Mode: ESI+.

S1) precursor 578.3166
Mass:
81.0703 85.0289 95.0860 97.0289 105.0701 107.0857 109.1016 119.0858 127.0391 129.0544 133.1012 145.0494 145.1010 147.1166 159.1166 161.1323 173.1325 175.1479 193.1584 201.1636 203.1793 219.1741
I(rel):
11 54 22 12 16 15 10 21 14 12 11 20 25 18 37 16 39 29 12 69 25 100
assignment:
[C6H9+] [C4H5O2+] [C7H11+] [C5H5O2+] [C8H9+] [C8H11+] [C8H13+] [C9H11+] [C6H7O3+] [C6H9O3+] [C10H13+] [C6H9O4+] [C11H13+] [C11H15+] [C12H15+] [C12H17+] [C13H17+] [C13H19+] [C13H21O+] [C15H21+] [C15H23+] [C15H23O+]
What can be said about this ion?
C27H48NO12+; most likely C27H44O12 as [M+NH4]+. No structure assigned. Confidence 0.98. Retention 3.7 min.

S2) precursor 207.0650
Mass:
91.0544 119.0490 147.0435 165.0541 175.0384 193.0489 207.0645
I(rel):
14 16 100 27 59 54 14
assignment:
[C7H7+] [C8H7O+] [C9H7O2+] [C9H9O3+] [C10H7O3+] [C10H9O4+] [C11H11O4+ precursor]
Annotation?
Ion formula C11H11O4+; adduct and structure open. Confidence 1.00. Retention 3.7 min.

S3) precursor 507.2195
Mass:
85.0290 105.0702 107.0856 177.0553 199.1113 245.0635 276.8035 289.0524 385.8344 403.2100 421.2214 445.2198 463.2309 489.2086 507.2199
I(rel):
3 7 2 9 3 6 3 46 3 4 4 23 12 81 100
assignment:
- [C8H9+] - [C10H9O3+] - [C8H14NaO7+] - [C9H14NaO9+] - [C21H32NaO6+] - [C23H34NaO7+] [C23H36NaO8+] [C24H34NaO9+] [C24H36NaO10+ precursor]
Best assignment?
Tentative composition C24H36NaO10+. Another ion of the same compound would help confirm this. Confidence 0.86. Retention 3.7 min.

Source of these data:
Source: Stachytarpheta cayennensis
Acquired on: Q Exactive
This injection: latitude and longitude as deposited: 21.62 N, 158.01 W; material: plant; extract: methanol-water (4:1); method: C18 reverse phase, positive mode, Q Exactive
Data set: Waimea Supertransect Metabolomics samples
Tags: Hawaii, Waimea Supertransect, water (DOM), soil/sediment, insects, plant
